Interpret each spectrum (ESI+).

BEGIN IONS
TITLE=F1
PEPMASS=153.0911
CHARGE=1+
55.019 142 C3H3O+ (C6H10O lost)
55.055 268 C4H7+ (C5H6O2 lost)
67.055 142 C5H7+ (C4H6O2 lost)
69.071 57 C5H9+ (C4H4O2 lost)
79.055 809 C6H7+ (C3H6O2 lost)
81.071 247 C6H9+ (C3H4O2 lost)
83.050 58 C5H7O+ (C4H6O lost)
83.086 93 C6H11+ (C3H2O2 lost)
85.029 59 C4H5O2+ (C5H8 lost)
91.055 159 C7H7+ (C2H6O2 lost)
93.070 805 C7H9+ (C2H4O2 lost)
95.050 68 C6H7O+ (C3H6O lost)
95.086 68 C7H11+ (C2H2O2 lost)
97.102 92 C7H13+ (C2O2 lost)
107.050 77 C7H7O+ (C2H6O lost)
107.086 760 C8H11+ (CH2O2 lost)
109.065 183 C7H9O+ (C2H4O lost)
111.081 999 C7H11O+ (C2H2O lost)
117.070 128 C9H9+ (2 H2O lost)
125.096 647 C8H13O+ (CO lost)
135.081 487 C9H11O+ (H2O lost)
153.091 411 precursor
END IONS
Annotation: Ion formula C9H13O2+; adduct and structure open. Confidence 1.00. It comes off at 2.8 min.

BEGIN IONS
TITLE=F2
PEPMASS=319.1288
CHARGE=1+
55.055 108 C4H7+
67.990 33
89.951 30
98.060 211 C5H8NO+
106.871 30
120.081 999 C8H10N+ (C8H9NO5 lost)
126.055 773 C6H8NO2+ (C10H11NO3 lost)
130.065 74 C9H8N+ (C7H11NO5 lost)
144.066 527 C6H10NO3+ (C10H9NO2 lost)
154.050 501 C7H8NO3+ (C9H11NO2 lost)
188.070 64 C11H10NO2+ (C5H9NO3 lost)
225.139 77
273.124 242 C15H17N2O3+ (CH2O2 lost)
316.176 32
END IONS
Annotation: Likely formula C16H18N2O5 ([M+H]+, ion C16H19N2O5+). Confidence 0.98. It comes off at 2.8 min.

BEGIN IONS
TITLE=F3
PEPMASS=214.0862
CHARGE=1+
57.070 17
63.997 13
72.081 108
76.024 18
95.049 33 C6H7O+ (C7H5NO lost)
96.011 18
115.039 24
141.000 57
158.027 34
162.970 18
168.081 42 C12H10N+ (CH2O2 lost)
172.076 32 C11H10NO+ (C2H2O lost)
186.092 81 C12H12NO+ (CO lost)
196.076 143 C13H10NO+ (H2O lost)
214.086 999 precursor
END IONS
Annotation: Likely formula C13H11NO2 ([M+H]+, ion C13H12NO2+). Confidence 0.84. It comes off at 2.8 min.

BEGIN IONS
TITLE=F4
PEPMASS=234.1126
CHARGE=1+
88.022 43
120.081 60 C8H10N+ (C5H6O3 lost)
121.065 64 C8H9O+ (C5H7NO2 lost)
140.071 26 C7H10NO2+ (C6H6O lost)
168.065 35 C8H10NO3+ (C5H6 lost)
178.086 181 C10H12NO2+ (C3H4O lost)
180.162 25
188.107 63 C12H14NO+ (CH2O2 lost)
206.081 58 C11H12NO3+ (C2H4 lost)
206.117 32 C12H16NO2+ (CO lost)
216.064 54
216.102 64 C13H14NO2+ (H2O lost)
234.112 999 precursor
END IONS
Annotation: Ion formula C13H16NO3+; adduct and structure open. Confidence 1.00. It comes off at 2.8 min.

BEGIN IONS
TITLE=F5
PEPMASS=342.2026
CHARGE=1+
69.070 55 C5H9+
74.097 38
86.097 999 C5H12N+
98.024 122 C4H4NO2+
115.051 82 C4H7N2O2+
132.102 281 C6H14NO2+
166.086 44 C9H12NO2+ (C7H16N2O3 lost)
183.113 502 C9H15N2O2+ (C7H13NO3 lost)
219.945 198
303.317 44
303.354 36
END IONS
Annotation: Likely formula C16H27N3O5 ([M+H]+, ion C16H28N3O5+). Confidence 0.77. It comes off at 2.8 min.
Chance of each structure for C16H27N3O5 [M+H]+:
CC(C)CC(NC(=O)C(NC(=O)C1CCC(=O)N1)C(C)C)C(=O)O (in silico) (9%)
CCC(C)C(NC(=O)C(NC(=O)C1CCC(=O)N1)C(C)C)C(=O)O (in silico) (4%)
something else (87%)

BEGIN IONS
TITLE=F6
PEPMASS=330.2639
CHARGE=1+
57.071 59 C4H9+
74.097 999 C4H12N+
76.015 47
77.979 45
133.016 56
156.102 60 C8H14NO2+ (C10H22O2 lost)
159.181 45
205.843 52
219.019 50
END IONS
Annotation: Ion formula C18H36NO4+; adduct and structure open. Confidence 0.96. It comes off at 2.8 min.

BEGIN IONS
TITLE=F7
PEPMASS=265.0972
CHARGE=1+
55.055 59 C4H7+
81.034 56 C5H5O+ (C11H8N2O lost)
98.024 35 C4H4NO2+ (C12H9N lost)
98.060 72
98.067 23
110.023 30 C5H4NO2+ (C11H9N lost)
114.055 38
124.076 27
140.071 94
152.070 151
163.050 30 C8H7N2O2+ (C8H6 lost)
166.050 48
206.084 202 C14H10N2+•
207.092 43 C14H11N2+ (C2H2O2 lost)
211.070 44
219.091 25
224.255 68
235.086 43 C15H11N2O+ (CH2O lost)
247.086 142 C16H11N2O+ (H2O lost)
265.096 999 precursor
END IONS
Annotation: Likely formula C16H12N2O2 ([M+H]+, ion C16H13N2O2+). Confidence 0.95. It comes off at 2.8 min.
Chance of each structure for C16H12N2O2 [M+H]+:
Perlolyrine, OCc1ccc(-c2nccc3c2[nH]c2ccccc23)o1 (45%)
[2-(9H-pyrido[3,4-b]indol-1-yl)furan-3-yl]methanol, OCc1ccoc1-c1nccc2c1[nH]c1ccccc12 (25%)
OCc1ccc(-c2nccc3[nH]c4ccccc4c23)o1 (6%)
something else (24%)

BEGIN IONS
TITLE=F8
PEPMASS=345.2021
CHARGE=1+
55.055 30
58.901 20
72.081 971 C4H10N+
86.097 999 C5H12N+
87.044 30
103.942 19
114.055 42 C5H8NO2+
115.039 199 C5H7O3+
118.086 70 C5H12NO2+
132.102 52 C6H14NO2+
168.101 62 C9H14NO2+ (C7H15NO4 lost)
182.118 42 C10H16NO2+ (C6H13NO4 lost)
186.113 275 C9H16NO3+ (C7H13NO3 lost)
200.128 208 C10H18NO3+ (C6H11NO3 lost)
214.107 43 C10H16NO4+ (C6H13NO2 lost)
218.008 20
228.124 23
291.074 29
299.102 40
309.086 62
316.961 20
327.098 136
END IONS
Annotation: Likely formula C16H28N2O6 ([M+H]+, ion C16H29N2O6+). Likely class: Carboxylic acids and derivatives. Confidence 1.00. It comes off at 2.9 min.

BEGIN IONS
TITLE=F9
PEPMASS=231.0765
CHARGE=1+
77.044 25
86.097 29
130.065 151 C9H8N+ (C3H3NO3 lost)
132.081 28
146.059 33
159.092 147 C10H11N2+ (C2O3 lost)
175.076 28
185.071 999 C11H9N2O+ (CH2O2 lost)
213.067 35
220.121 171
231.077 368 precursor
END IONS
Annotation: Ion formula C12H11N2O3+; adduct and structure open. Confidence 0.99. It comes off at 2.9 min.

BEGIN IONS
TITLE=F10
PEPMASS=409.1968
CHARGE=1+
78.928 31
86.097 220 C5H12N+
115.039 123 C5H7O3+
132.102 44 C6H14NO2+
136.076 999 C8H10NO+
232.096 115 C13H14NO3+ (C7H15NO4 lost)
250.107 134
END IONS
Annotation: Likely formula C20H28N2O7 ([M+H]+, ion C20H29N2O7+). Confidence 0.99. It comes off at 2.9 min.

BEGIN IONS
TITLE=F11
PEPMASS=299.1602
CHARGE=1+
69.070 189 C5H9+
86.060 22
114.055 999 C5H8NO2+ (C9H15NO3 lost)
117.070 12
126.055 27
131.146 10
140.071 30
144.066 13
182.118 906 C10H16NO2+ (C4H7NO3 lost)
210.113 66 C11H16NO3+ (C3H7NO2 lost)
283.030 27
285.028 14
END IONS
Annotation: Ion formula probably C14H23N2O5+. Confidence 0.66. It comes off at 3.0 min.

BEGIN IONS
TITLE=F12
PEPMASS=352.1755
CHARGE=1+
97.102 85 C7H13+
123.045 51 C7H7O2+
125.096 64 C8H13O+
136.076 999 C8H10NO+
153.863 49
165.055 159 C9H9O3+ (C9H17NO3 lost)
180.103 102 C10H14NO2+ (C8H12O4 lost)
182.082 82 C9H12NO3+ (C9H14O3 lost)
226.106 84
288.159 217 C17H22NO3+ (CH2O2 + H2O lost)
END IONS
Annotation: Likely formula C18H25NO6 ([M+H]+, ion C18H26NO6+). Likely class: Carboxylic acids and derivatives. Confidence 0.99. It comes off at 3.0 min.
Chance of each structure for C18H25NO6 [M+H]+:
O=C(O)CCCCCCCC(=O)NC(Cc1ccc(O)cc1)C(=O)O (in silico) (22%)
something else (78%)

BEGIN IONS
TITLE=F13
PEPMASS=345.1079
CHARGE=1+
70.045 55
86.097 62
90.088 47
219.885 402
227.081 67 C13H11N2O2+ (C4H6O4 lost)
229.061 62 C12H9N2O3+ (C5H8O3 lost)
235.086 64 C15H11N2O+ (C2H6O5 lost)
251.080 134 C12H13NO5+•
255.077 109 C14H11N2O3+ (C3H6O3 lost)
263.082 114 C16H11N2O2+ (CH6O4 lost)
265.060 59
279.077 61 C16H11N2O3+ (CH6O3 lost)
281.092 184 C16H13N2O3+ (CH2O2 + H2O lost)
291.077 234 C17H11N2O3+ (3 H2O lost)
299.102 406 C16H15N2O4+ (CH2O2 lost)
303.325 62
309.087 704 C17H13N2O4+ (2 H2O lost)
327.097 999 C17H15N2O5+ (H2O lost)
END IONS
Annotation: Likely formula C17H16N2O6 ([M+H]+, ion C17H17N2O6+). Confidence 0.79. It comes off at 3.2 min.
Chance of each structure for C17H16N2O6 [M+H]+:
O=C(O)c1cc2c([nH]c3ccccc32)c(C(=O)CC(O)C(O)CO)n1 (in silico) (11%)
O=Cc1cc2c([nH]c3ccccc32)c(C(=O)C(O)C(O)C(O)CO)n1 (in silico) (3%)
something else (86%)

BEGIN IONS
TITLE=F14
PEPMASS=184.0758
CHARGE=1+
72.081 46
86.097 43
106.025 21
128.063 107 C10H8+•
128.144 29
129.070 708 C10H9+ (C2HNO lost)
141.979 27
151.814 22
154.064 27
155.073 47
156.081 999 C11H10N+ (CO lost)
184.075 71 precursor
END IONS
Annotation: Ion formula C12H10NO+; adduct and structure open. Confidence 1.00. It comes off at 3.2 min.

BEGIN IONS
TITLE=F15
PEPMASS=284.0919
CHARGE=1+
55.019 100 C3H3O+
69.050 56
111.044 364 C6H7O2+ (C10H7NO2 lost)
125.876 58
130.065 144 C9H8N+ (C7H6O4 lost)
139.039 462 C7H7O3+ (C9H7NO lost)
144.044 218 C9H6NO+ (C7H8O3 lost)
156.080 53
172.076 810 C11H10NO+ (C5H4O3 lost)
182.096 307 C13H12N+ (C3H2O4 lost)
199.012 60
200.071 227 C12H10NO2+ (C4H4O2 lost)
210.091 430 C14H12NO+ (C2H2O3 lost)
220.077 85 C15H10NO+ (CH2O2 + H2O lost)
223.063 58
228.102 160 C14H14NO2+ (C2O2 lost)
238.086 999 C15H12NO2+ (CH2O2 lost)
256.097 128 C15H14NO3+ (CO lost)
266.081 348 C16H12NO3+ (H2O lost)
266.111 68
269.977 151
284.090 117 precursor
END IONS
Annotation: Likely formula C16H13NO4 ([M+H]+, ion C16H14NO4+). Confidence 0.95. It comes off at 3.2 min.

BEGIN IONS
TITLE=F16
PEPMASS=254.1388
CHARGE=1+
69.071 44 C5H9+ (C8H11NO4 lost)
86.097 172 C5H12N+ (C8H8O4 lost)
97.065 55 C6H9O+ (C7H11NO3 lost)
98.061 86 C5H8NO+ (C8H12O3 lost)
110.060 54 C6H8NO+ (C7H12O3 lost)
112.076 91 C6H10NO+ (C7H10O3 lost)
113.060 47 C6H9O2+ (C7H11NO2 lost)
124.076 174 C7H10NO+ (C6H10O3 lost)
125.059 62 C7H9O2+ (C6H11NO2 lost)
138.092 48 C8H12NO+ (C5H8O3 lost)
138.128 51 C9H16N+ (C4H4O4 lost)
140.070 121 C7H10NO2+ (C6H10O2 lost)
152.071 823 C8H10NO2+ (C5H10O2 lost)
166.086 145 C9H12NO2+ (C4H8O2 lost)
166.122 66 C10H16NO+ (C3H4O3 lost)
180.139 267 C11H18NO+ (C2H2O3 lost)
181.063 45
208.113 64
208.133 999 C12H18NO2+ (CH2O2 lost)
226.086 182
226.144 388 C12H20NO3+ (CO lost)
254.139 496 precursor
END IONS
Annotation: Ion formula C13H20NO4+; adduct and structure open. Confidence 0.99. It comes off at 3.3 min.

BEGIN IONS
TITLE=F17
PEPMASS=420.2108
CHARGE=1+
57.071 124 C4H9+
71.086 179 C5H11+
72.089 43
74.097 61 C4H12N+
81.958 33
85.102 96 C6H13+
86.105 36
138.053 166 C5H9NNaO2+
149.024 116 C8H5O3+
150.027 41
160.799 44
194.043 40 C7H9NNaO4+
220.108 196
224.089 162 C9H15NNaO4+ (C10H16N2O2 lost)
234.128 42 C17H16N+ (C2H15N2NaO6 lost)
237.121 73 C10H18N2NaO3+ (C9H13NO3 lost)
277.154 62 C13H22N2NaO3+ (C6H9NO3 lost)
307.127 96 C13H20N2NaO5+ (C6H11NO lost)
312.774 34
321.139 49
323.158 568 C14H24N2NaO5+ (C5H7NO lost)
420.210 999 precursor
END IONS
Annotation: Likely formula C19H31N3O6 ([M+Na]+, ion C19H31N3NaO6+). Confidence 0.97. It comes off at 3.3 min.

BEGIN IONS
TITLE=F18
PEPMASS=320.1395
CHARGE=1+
55.078 23
59.079 23
169.076 52 C11H9N2+ (C8H9NO2 lost)
206.083 31 C14H10N2+•
234.115 42 C16H14N2+•
235.124 60 C16H15N2+ (C3H3NO2 lost)
247.111 150 C16H13N3+•
248.121 33 C18H16O+•
259.110 44 C17H13N3+•
260.092 45
274.134 250 C18H16N3+ (CH2O2 lost)
276.150 275 C18H18N3+ (CO2 lost)
302.132 36
320.140 999 precursor
END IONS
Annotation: Likely formula C19H17N3O2 ([M+H]+, ion C19H18N3O2+). Confidence 0.71. It comes off at 3.3 min.

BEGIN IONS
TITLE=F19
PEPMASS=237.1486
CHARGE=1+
55.055 236 C4H7+ (C10H14O3 lost)
67.055 264 C5H7+ (C9H14O3 lost)
69.071 999 C5H9+ (C9H12O3 lost)
79.055 192 C6H7+ (C8H14O3 lost)
81.034 251 C5H5O+ (C9H16O2 lost)
81.070 119 C6H9+ (C8H12O3 lost)
93.070 333 C7H9+ (C7H12O3 lost)
95.050 170 C6H7O+ (C8H14O2 lost)
107.050 367 C7H7O+ (C7H14O2 lost)
107.086 166 C8H11+ (C6H10O3 lost)
117.070 158 C9H9+ (C5H12O3 lost)
121.065 183 C8H9O+ (C6H12O2 lost)
123.044 182 C7H7O2+ (C7H14O lost)
131.085 148 C10H11+ (C4H10O3 lost)
137.096 163 C9H13O+ (C5H8O2 lost)
139.039 317 C7H7O3+ (C7H14 lost)
149.133 179 C11H17+ (C3H4O3 lost)
159.117 153 C12H15+ (C2H6O3 lost)
177.127 815 C12H17O+ (C2H4O2 lost)
191.143 369 C13H19O+ (CH2O2 lost)
219.139 115 C14H19O2+ (H2O lost)
237.149 314 precursor
END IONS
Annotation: Ion formula C14H21O3+; adduct and structure open. Confidence 1.00. It comes off at 3.3 min.

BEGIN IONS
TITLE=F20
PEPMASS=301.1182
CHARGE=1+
69.034 425 C4H5O+
72.913 22
86.097 32
146.059 19
150.933 18
169.076 999 C11H9N2+ (C5H8O4 lost)
209.107 137 C14H13N2+ (C2H4O4 lost)
211.085 22
215.083 38
217.801 19
237.103 479 C15H13N2O+ (CH2O2 + H2O lost)
237.128 14
255.114 152 C15H15N2O2+ (CH2O2 lost)
283.108 188 C16H15N2O3+ (H2O lost)
END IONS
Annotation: Likely formula C16H16N2O4 ([M+H]+, ion C16H17N2O4+). Confidence 0.92. It comes off at 3.4 min.

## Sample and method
The study covers: Botrytis cinerea, Bacillus subtilis
Instrument: Q Exactive HF
Method: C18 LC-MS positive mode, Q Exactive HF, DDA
Data set: Botrytis-Bacillus - Interaction
Repository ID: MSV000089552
